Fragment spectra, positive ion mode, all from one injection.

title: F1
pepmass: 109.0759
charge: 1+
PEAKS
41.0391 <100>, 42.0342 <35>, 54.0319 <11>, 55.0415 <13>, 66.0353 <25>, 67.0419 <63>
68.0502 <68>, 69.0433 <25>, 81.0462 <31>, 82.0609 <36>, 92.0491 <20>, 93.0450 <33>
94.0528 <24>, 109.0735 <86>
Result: No annotation. Elutes at 1897 s.

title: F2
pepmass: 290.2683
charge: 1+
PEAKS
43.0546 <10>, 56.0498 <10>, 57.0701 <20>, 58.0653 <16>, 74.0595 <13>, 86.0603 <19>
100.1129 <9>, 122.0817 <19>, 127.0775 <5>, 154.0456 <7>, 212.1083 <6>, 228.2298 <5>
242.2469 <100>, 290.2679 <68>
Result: Ion formula C16H36NO3+; adduct and structure open. Estimated probability 0.98. Elutes at 1900 s.
Possible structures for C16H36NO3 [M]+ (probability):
dodecyl-hydroxy-bis(2-hydroxyethyl)azanium, CCCCCCCCCCCC[N+](O)(CCO)CCO, p=0.30
CCCCCCCCCCCC[N+](CO)(CO)CCO (in silico), p=0.07
none of these, p=0.63
Peak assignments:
43.0546 C3H7+
56.0498 C3H6N+
57.0701 C4H9+
58.0653 C3H8N+
74.0595 C3H8NO+
86.0603 C4H8NO+
100.1129 C6H14N+
122.0817 C4H12NO3+
242.2469 C15H32NO+ (CH4O2 lost)
290.2679 C16H36NO3+ (precursor)

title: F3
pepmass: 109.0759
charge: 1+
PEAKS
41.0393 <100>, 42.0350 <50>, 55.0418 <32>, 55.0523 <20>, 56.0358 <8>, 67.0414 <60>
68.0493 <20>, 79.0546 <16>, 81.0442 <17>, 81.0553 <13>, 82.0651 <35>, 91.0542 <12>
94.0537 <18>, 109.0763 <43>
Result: Likely formula C6H8N2 ([M+H]+, ion C6H9N2+). Estimated probability 0.93. Elutes at 1901 s.
Possible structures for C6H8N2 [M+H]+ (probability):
2,3-dimethylpyrazine, Cc1nccnc1C, p=0.30
2,6-dimethylpyrazine, Cc1cncc(C)n1, p=0.14
2,5-dimethylpyrazine, Cc1cnc(C)cn1, p=0.08
none of these, p=0.48
Peak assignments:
41.0393 C3H5+ (C3H4N2 lost)
42.0350 C2H4N+ (C4H5N lost)
68.0493 C4H6N+ (C2H3N lost)
81.0442 C4H5N2+ (C2H4 lost)
82.0651 C5H8N+ (HCN lost)
109.0763 C6H9N2+ (precursor)

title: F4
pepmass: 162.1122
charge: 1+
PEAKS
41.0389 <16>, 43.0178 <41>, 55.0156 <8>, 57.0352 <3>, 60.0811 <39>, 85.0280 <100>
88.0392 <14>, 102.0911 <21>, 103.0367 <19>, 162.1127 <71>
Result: Ion formula C7H16NO3+; adduct and structure open. Class: Organonitrogen compounds. Estimated probability 1.00. Elutes at 1908 s.
Peak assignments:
41.0389 C3H5+
43.0178 C2H3O+
60.0811 C3H10N+
85.0280 C4H5O2+ (C3H11NO lost)
88.0392 C3H6NO2+ (C4H10O lost)
102.0911 C5H12NO+ (C2H4O2 lost)
162.1127 C7H16NO3+ (precursor)

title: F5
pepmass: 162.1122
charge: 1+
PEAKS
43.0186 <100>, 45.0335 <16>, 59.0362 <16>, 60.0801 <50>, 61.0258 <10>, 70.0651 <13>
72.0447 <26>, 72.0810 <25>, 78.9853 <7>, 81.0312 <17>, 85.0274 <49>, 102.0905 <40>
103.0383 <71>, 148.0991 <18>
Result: Ion formula C7H16NO3+; adduct and structure open. Estimated probability 1.00. Elutes at 1910 s.
Peak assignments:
43.0186 C2H3O+
45.0335 C2H5O+
60.0801 C3H10N+
70.0651 C4H8N+ (C3H8O3 lost)
72.0447 C3H6NO+ (C4H10O2 lost)
72.0810 C4H10N+ (C3H6O3 lost)
85.0274 C4H5O2+ (C3H11NO lost)
102.0905 C5H12NO+ (C2H4O2 lost)
103.0383 C4H7O3+ (C3H9N lost)

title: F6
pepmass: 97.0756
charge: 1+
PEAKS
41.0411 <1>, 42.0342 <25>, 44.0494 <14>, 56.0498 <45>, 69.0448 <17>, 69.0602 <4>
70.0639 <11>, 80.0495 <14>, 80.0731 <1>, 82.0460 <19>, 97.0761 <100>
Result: Ion formula C5H9N2+; adduct and structure open. Estimated probability 0.98. Elutes at 1912 s.
Peak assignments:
42.0342 C2H4N+ (C3H5N lost)
44.0494 C2H6N+ (C3H3N lost)
56.0498 C3H6N+ (C2H3N lost)
69.0448 C3H5N2+ (C2H4 lost)
70.0639 C4H8N+ (HCN lost)
80.0495 C5H6N+ (NH3 lost)
97.0761 C5H9N2+ (precursor)

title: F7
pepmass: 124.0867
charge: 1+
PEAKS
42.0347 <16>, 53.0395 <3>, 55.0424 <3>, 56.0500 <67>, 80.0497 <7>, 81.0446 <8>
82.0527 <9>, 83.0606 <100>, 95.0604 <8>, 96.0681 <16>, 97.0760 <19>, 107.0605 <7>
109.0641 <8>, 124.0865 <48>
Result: Ion formula C6H10N3+; adduct and structure open. Estimated probability 1.00. Elutes at 1915 s.
Peak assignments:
42.0347 C2H4N+ (C4H6N2 lost)
56.0500 C3H6N+ (C3H4N2 lost)
80.0497 C5H6N+ (CH4N2 lost)
81.0446 C4H5N2+ (C2H5N lost)
83.0606 C4H7N2+ (C2H3N lost)
95.0604 C5H7N2+ (CH3N lost)
97.0760 C5H9N2+ (HCN lost)
107.0605 C6H7N2+ (NH3 lost)
124.0865 C6H10N3+ (precursor)

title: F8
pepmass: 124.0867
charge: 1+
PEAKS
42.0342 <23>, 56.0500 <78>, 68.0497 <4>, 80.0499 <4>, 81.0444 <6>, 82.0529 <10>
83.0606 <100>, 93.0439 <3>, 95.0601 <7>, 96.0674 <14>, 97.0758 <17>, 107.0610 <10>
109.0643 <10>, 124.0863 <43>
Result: Ion formula C6H10N3+; adduct and structure open. Estimated probability 1.00. Elutes at 1917 s.
Peak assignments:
42.0342 C2H4N+ (C4H6N2 lost)
56.0500 C3H6N+ (C3H4N2 lost)
81.0444 C4H5N2+ (C2H5N lost)
83.0606 C4H7N2+ (C2H3N lost)
95.0601 C5H7N2+ (CH3N lost)
97.0758 C5H9N2+ (HCN lost)
107.0610 C6H7N2+ (NH3 lost)
109.0643 C5H7N3+•
124.0863 C6H10N3+ (precursor)

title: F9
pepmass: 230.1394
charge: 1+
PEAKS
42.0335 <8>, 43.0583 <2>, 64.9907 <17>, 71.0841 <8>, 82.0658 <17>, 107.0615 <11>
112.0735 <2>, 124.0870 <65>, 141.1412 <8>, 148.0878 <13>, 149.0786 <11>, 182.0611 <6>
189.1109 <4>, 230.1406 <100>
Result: Ion formula C12H16N5+; adduct and structure open. Estimated probability 0.94. Elutes at 1927 s.
Peak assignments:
42.0335 C2H4N+
82.0658 C5H8N+
107.0615 C6H7N2+
124.0870 C6H10N3+
148.0878 C8H10N3+ (C4H6N2 lost)
230.1406 C12H16N5+ (precursor)

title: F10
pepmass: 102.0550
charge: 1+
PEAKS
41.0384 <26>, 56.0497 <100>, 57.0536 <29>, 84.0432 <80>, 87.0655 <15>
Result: Likely formula C4H7NO2 ([M+H]+, ion C4H8NO2+). Estimated probability 0.92. Elutes at 1929 s.
Peak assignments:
41.0384 C3H5+ (CH3NO2 lost)
56.0497 C3H6N+ (CH2O2 lost)
84.0432 C4H6NO+ (H2O lost)

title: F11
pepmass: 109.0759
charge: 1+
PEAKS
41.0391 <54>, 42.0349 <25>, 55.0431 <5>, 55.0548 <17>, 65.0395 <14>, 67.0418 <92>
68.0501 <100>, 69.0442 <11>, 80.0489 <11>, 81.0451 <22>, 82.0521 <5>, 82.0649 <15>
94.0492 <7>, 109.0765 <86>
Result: Ion formula C6H9N2+; adduct and structure open. Estimated probability 1.00. Elutes at 1931 s.
Peak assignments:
41.0391 C3H5+ (C3H4N2 lost)
42.0349 C2H4N+ (C4H5N lost)
55.0548 C4H7+ (C2H2N2 lost)
65.0395 C5H5+ (CH4N2 lost)
68.0501 C4H6N+ (C2H3N lost)
80.0489 C5H6N+ (CH3N lost)
81.0451 C4H5N2+ (C2H4 lost)
82.0649 C5H8N+ (HCN lost)
109.0765 C6H9N2+ (precursor)

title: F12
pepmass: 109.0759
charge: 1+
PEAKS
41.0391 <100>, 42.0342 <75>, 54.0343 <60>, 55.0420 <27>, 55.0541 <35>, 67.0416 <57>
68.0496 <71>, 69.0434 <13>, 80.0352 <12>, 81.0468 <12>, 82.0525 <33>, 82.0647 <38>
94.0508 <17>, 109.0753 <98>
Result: Ion formula C6H9N2+; adduct and structure open. Possibly formed in the source. Estimated probability 1.00. Elutes at 1934 s.
Peak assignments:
41.0391 C3H5+ (C3H4N2 lost)
42.0342 C2H4N+ (C4H5N lost)
54.0343 C3H4N+ (C3H5N lost)
55.0541 C4H7+ (C2H2N2 lost)
68.0496 C4H6N+ (C2H3N lost)
82.0647 C5H8N+ (HCN lost)
109.0753 C6H9N2+ (precursor)

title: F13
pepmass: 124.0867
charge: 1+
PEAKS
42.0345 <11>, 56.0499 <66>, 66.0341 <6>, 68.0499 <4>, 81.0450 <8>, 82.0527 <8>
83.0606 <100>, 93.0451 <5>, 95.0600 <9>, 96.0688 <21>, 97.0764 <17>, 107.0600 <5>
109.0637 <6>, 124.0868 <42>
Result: Ion formula C6H10N3+; adduct and structure open. Estimated probability 1.00. Elutes at 1948 s.
Peak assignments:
42.0345 C2H4N+ (C4H6N2 lost)
56.0499 C3H6N+ (C3H4N2 lost)
66.0341 C4H4N+ (C2H6N2 lost)
68.0499 C4H6N+ (C2H4N2 lost)
81.0450 C4H5N2+ (C2H5N lost)
83.0606 C4H7N2+ (C2H3N lost)
93.0451 C5H5N2+ (CH5N lost)
95.0600 C5H7N2+ (CH3N lost)
97.0764 C5H9N2+ (HCN lost)
107.0600 C6H7N2+ (NH3 lost)
124.0868 C6H10N3+ (precursor)

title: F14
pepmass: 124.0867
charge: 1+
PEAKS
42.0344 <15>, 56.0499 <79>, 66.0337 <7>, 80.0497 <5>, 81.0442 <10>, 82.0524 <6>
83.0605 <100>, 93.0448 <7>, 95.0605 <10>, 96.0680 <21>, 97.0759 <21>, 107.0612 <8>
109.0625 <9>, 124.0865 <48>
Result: Ion formula C6H10N3+; adduct and structure open. Estimated probability 1.00. Elutes at 1950 s.
Peak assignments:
42.0344 C2H4N+ (C4H6N2 lost)
56.0499 C3H6N+ (C3H4N2 lost)
66.0337 C4H4N+ (C2H6N2 lost)
80.0497 C5H6N+ (CH4N2 lost)
81.0442 C4H5N2+ (C2H5N lost)
83.0605 C4H7N2+ (C2H3N lost)
93.0448 C5H5N2+ (CH5N lost)
95.0605 C5H7N2+ (CH3N lost)
97.0759 C5H9N2+ (HCN lost)
107.0612 C6H7N2+ (NH3 lost)
124.0865 C6H10N3+ (precursor)

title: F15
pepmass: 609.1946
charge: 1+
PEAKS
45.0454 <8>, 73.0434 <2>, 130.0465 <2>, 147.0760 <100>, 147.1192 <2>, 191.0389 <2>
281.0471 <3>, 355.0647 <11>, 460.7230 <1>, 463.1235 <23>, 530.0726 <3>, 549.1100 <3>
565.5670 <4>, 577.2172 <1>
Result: No confident match or formula. Elutes at 1966 s.

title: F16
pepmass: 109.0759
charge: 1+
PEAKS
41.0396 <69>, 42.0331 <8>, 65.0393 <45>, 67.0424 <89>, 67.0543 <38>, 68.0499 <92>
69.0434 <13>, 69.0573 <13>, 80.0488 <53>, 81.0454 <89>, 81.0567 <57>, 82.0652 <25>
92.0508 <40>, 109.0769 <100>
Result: Ion formula C6H9N2+; adduct and structure open. Possibly formed in the source. Estimated probability 1.00. Elutes at 1972 s.
Peak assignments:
41.0396 C3H5+ (C3H4N2 lost)
42.0331 C2H4N+ (C4H5N lost)
65.0393 C5H5+ (CH4N2 lost)
67.0543 C5H7+ (CH2N2 lost)
68.0499 C4H6N+ (C2H3N lost)
80.0488 C5H6N+ (CH3N lost)
81.0454 C4H5N2+ (C2H4 lost)
82.0652 C5H8N+ (HCN lost)
109.0769 C6H9N2+ (precursor)

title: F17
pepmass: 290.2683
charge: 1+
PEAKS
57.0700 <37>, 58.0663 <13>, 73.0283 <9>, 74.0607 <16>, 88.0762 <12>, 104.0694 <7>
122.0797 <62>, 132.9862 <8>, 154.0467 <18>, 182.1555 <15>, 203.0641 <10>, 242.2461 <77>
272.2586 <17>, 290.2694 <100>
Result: Ion formula C16H36NO3+; adduct and structure open. Estimated probability 0.96. Elutes at 1976 s.
Peak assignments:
57.0700 C4H9+
58.0663 C3H8N+
73.0283 C3H5O2+
74.0607 C3H8NO+
88.0762 C4H10NO+
104.0694 C4H10NO2+
242.2461 C15H32NO+ (CH4O2 lost)
272.2586 C16H34NO2+ (H2O lost)
290.2694 C16H36NO3+ (precursor)

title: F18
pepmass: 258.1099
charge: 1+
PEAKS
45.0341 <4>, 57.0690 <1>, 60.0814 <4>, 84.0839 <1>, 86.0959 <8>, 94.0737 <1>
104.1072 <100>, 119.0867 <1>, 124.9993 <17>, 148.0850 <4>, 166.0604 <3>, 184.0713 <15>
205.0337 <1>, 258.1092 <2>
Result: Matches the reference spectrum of Glycero-3-phosphocholine. Formula C8H20NO6P, ion [M+H]+, structure O(CC[N+](C)(C)C)P(=O)([O-])OCC(O)CO. Elutes at 1979 s.
Peak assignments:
45.0341 C2H5O+
60.0814 C3H10N+
86.0959 C5H12N+
104.1072 C5H14NO+
124.9993 C2H6O4P+
258.1092 C8H21NO6P+ (precursor)

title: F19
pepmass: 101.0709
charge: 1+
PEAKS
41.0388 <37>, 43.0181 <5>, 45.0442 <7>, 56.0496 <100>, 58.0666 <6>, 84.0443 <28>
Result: Ion formula C4H9N2O+; adduct and structure open. Estimated probability 1.00. Elutes at 1980 s.
Peak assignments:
41.0388 C3H5+ (CH4N2O lost)
43.0181 C2H3O+ (C2H6N2 lost)
56.0496 C3H6N+ (CH3NO lost)
84.0443 C4H6NO+ (NH3 lost)

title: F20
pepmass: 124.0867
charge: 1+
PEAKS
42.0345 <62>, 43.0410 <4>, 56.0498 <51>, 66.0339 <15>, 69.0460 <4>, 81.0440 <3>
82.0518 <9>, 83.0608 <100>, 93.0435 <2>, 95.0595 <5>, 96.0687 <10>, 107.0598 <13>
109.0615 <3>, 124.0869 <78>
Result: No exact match. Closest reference: 2,3,5-Trimethylpyrazine, Cc1cnc(C)c(C)n1 ([M+H]+ 123.0917), shifted by +0.9952 (+N -CH). That gives C6H9N3 ([M+H]+). The link is tentative. Elutes at 1983 s.
Peak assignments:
42.0345 C2H4N+ (C4H6N2 lost)
56.0498 C3H6N+ (C3H4N2 lost)
66.0339 C4H4N+ (C2H6N2 lost)
81.0440 C4H5N2+ (C2H5N lost)
83.0608 C4H7N2+ (C2H3N lost)
95.0595 C5H7N2+ (CH3N lost)
107.0598 C6H7N2+ (NH3 lost)
124.0869 C6H10N3+ (precursor)

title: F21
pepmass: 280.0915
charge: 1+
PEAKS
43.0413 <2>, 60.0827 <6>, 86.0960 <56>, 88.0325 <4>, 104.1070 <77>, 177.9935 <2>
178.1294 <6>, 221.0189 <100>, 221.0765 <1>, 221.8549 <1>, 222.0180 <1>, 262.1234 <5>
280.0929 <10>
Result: Best structure, with high confidence: Glycero-3-phosphocholine, C[N+](C)(C)CCOP(=O)([O-])OCC(O)CO (C8H20NO6P, [M+Na]+). Estimated probability 0.98. Elutes at 1990 s.
Possible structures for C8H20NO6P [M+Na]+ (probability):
Glycero-3-phosphocholine, C[N+](C)(C)CCOP(=O)([O-])OCC(O)CO, p=0.98
none of these, p=0.02
Peak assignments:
86.0960 C5H12N+
104.1070 C5H14NO+ choline
221.0189 C5H11NaO6P+ (piece *CCOP(=O)([O-])OCC(O)CO)
280.0929 C8H20NNaO6P+ (precursor)

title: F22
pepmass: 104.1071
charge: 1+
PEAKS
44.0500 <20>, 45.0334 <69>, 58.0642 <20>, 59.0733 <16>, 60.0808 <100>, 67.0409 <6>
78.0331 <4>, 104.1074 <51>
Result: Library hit: Choline; C5H14NO; [M]+; OCC[N+](C)(C)C. Possibly an in-source product of F21. Elutes at 1993 s.
Peak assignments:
44.0500 C2H6N+ (C3H8O lost)
45.0334 C2H5O+ (C3H9N lost)
58.0642 C3H8N+ dimethyliminium
60.0808 C3H10N+ protonated trimethylamine
104.1074 C5H14NO+ (precursor)

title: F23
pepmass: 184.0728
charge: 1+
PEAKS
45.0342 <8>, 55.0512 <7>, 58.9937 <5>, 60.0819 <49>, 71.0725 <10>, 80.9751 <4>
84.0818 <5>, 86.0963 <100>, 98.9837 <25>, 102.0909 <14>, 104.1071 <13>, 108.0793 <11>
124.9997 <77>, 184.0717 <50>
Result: Unassigned. Elutes at 1995 s.

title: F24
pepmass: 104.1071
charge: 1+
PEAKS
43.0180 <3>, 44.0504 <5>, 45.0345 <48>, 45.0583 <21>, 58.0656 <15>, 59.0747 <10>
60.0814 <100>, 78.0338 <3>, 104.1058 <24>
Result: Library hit: Choline; C5H14NO; [M]+; C(O)C[N+](C)(C)C. Elutes at 1995 s.
Peak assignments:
44.0504 C2H6N+ (C3H8O lost)
45.0345 C2H5O+ (C3H9N lost)
58.0656 C3H8N+ dimethyliminium
60.0814 C3H10N+ protonated trimethylamine
104.1058 C5H14NO+ (precursor)

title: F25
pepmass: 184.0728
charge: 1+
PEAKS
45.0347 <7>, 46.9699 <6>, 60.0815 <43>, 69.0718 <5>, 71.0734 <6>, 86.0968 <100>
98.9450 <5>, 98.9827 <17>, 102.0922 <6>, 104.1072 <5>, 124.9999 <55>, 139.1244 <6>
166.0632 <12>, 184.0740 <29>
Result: Ion formula C5H15NO4P+; adduct and structure open. Estimated probability 1.00. Elutes at 1996 s.
Peak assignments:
60.0815 C3H10N+
86.0968 C5H12N+ (H3PO4 lost)
102.0922 C5H12NO+ (H3O3P lost)
104.1072 C5H14NO+ (HPO3 lost)
124.9999 C2H6O4P+ (C3H9N lost)
166.0632 C5H13NO3P+ (H2O lost)
184.0740 C5H15NO4P+ (precursor)

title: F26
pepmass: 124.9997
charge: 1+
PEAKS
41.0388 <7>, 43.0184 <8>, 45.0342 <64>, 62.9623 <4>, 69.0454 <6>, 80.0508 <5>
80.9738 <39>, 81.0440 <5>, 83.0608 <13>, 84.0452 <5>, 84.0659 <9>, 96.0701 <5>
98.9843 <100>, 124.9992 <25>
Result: Ion formula C2H6O4P+; adduct and structure open. Possibly formed in the source. Estimated probability 0.99. Elutes at 1999 s.
Peak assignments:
43.0184 C2H3O+ (H3O3P lost)
45.0342 C2H5O+ (HPO3 lost)
80.9738 H2O3P+ (C2H4O lost)
98.9843 H4O4P+ (C2H2 lost)
124.9992 C2H6O4P+ (precursor)

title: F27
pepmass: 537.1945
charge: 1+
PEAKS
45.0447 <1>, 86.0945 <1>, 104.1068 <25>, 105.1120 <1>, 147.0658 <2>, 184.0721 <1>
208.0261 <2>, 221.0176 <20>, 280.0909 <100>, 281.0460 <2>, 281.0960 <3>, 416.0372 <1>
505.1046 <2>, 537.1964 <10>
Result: Ion formula C16H40N2NaO12P2+; adduct and structure open. Estimated probability 0.97. Elutes at 2011 s.
Peak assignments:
104.1068 C5H14NO+
280.0909 C8H20NNaO6P+
537.1964 C16H40N2NaO12P2+ (precursor)

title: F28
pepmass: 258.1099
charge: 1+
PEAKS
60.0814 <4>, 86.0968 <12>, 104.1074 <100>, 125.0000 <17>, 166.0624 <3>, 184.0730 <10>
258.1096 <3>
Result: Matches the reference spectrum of Glycero-3-phosphocholine. Formula C8H21NO6P, ion [M]+, structure C[N+](C)(C)CCOP(=O)(O)OCC(O)CO. Elutes at 2016 s.
Peak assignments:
60.0814 C3H10N+
86.0968 C5H12N+
104.1074 C5H14NO+
125.0000 C2H6O4P+
184.0730 C5H15NO4P+ (C3H6O2 lost)
258.1096 C8H21NO6P+ (precursor)

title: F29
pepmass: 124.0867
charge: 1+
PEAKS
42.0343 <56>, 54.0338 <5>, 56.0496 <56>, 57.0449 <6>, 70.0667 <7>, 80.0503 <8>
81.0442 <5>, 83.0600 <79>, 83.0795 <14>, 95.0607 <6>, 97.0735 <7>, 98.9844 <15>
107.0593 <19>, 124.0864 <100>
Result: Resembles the [M+H]+ spectrum of 2,3,5-Trimethylpyrazine (Cc1cnc(C)c(C)n1, m/z 123.0917); the precursor differs by +N -CH. Formula C6H9N3, [M+H]+. The scaffold is a hypothesis. Elutes at 2017 s.
Peak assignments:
42.0343 C2H4N+ (C4H6N2 lost)
54.0338 C3H4N+ (C3H6N2 lost)
56.0496 C3H6N+ (C3H4N2 lost)
57.0449 C2H5N2+ (C4H5N lost)
80.0503 C5H6N+ (CH4N2 lost)
81.0442 C4H5N2+ (C2H5N lost)
83.0600 C4H7N2+ (C2H3N lost)
95.0607 C5H7N2+ (CH3N lost)
107.0593 C6H7N2+ (NH3 lost)
124.0864 C6H10N3+ (precursor)

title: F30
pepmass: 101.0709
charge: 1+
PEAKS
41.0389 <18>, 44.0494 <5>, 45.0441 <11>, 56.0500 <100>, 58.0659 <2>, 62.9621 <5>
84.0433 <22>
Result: Ion formula C4H9N2O+; adduct and structure open. Estimated probability 1.00. Elutes at 2017 s.
Peak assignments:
41.0389 C3H5+ (CH4N2O lost)
44.0494 C2H6N+ (C2H3NO lost)
56.0500 C3H6N+ (CH3NO lost)
84.0433 C4H6NO+ (NH3 lost)

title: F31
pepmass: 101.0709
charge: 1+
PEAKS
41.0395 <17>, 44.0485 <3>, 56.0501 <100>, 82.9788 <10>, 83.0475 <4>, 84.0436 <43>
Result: Ion formula C4H9N2O+; adduct and structure open. Estimated probability 1.00. Elutes at 2020 s.
Peak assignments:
41.0395 C3H5+ (CH4N2O lost)
56.0501 C3H6N+ (CH3NO lost)
84.0436 C4H6NO+ (NH3 lost)

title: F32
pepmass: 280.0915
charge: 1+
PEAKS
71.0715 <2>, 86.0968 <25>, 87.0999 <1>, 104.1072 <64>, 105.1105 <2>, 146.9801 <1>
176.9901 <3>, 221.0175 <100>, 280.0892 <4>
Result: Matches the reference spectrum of Glycero-3-phosphocholine. Formula C8H20NO6P, ion [M+Na]+, structure C[N+](C)(C)CCOP(=O)([O-])OCC(O)CO. Elutes at 2024 s.
Peak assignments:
86.0968 C5H12N+
104.1072 C5H14NO+ choline
221.0175 C5H11NaO6P+ (piece *CCOP(=O)([O-])OCC(O)CO)
280.0892 C8H20NNaO6P+ (precursor)

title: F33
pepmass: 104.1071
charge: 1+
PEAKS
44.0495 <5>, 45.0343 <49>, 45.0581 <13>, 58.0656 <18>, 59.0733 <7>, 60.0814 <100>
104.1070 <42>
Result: Ion formula C5H14NO+; adduct and structure open. Estimated probability 1.00. Elutes at 2026 s.
Peak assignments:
44.0495 C2H6N+ (C3H8O lost)
45.0343 C2H5O+ (C3H9N lost)
58.0656 C3H8N+ (C2H6O lost)
60.0814 C3H10N+ (C2H4O lost)
104.1070 C5H14NO+ (precursor)

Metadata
Organism: Homo sapiens
MS platform: 6545 Q-TOF LC/MS
Sample metadata: dose: 20 uL injection
Project: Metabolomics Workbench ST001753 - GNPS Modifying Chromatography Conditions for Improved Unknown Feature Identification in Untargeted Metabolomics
Tags: GNPS
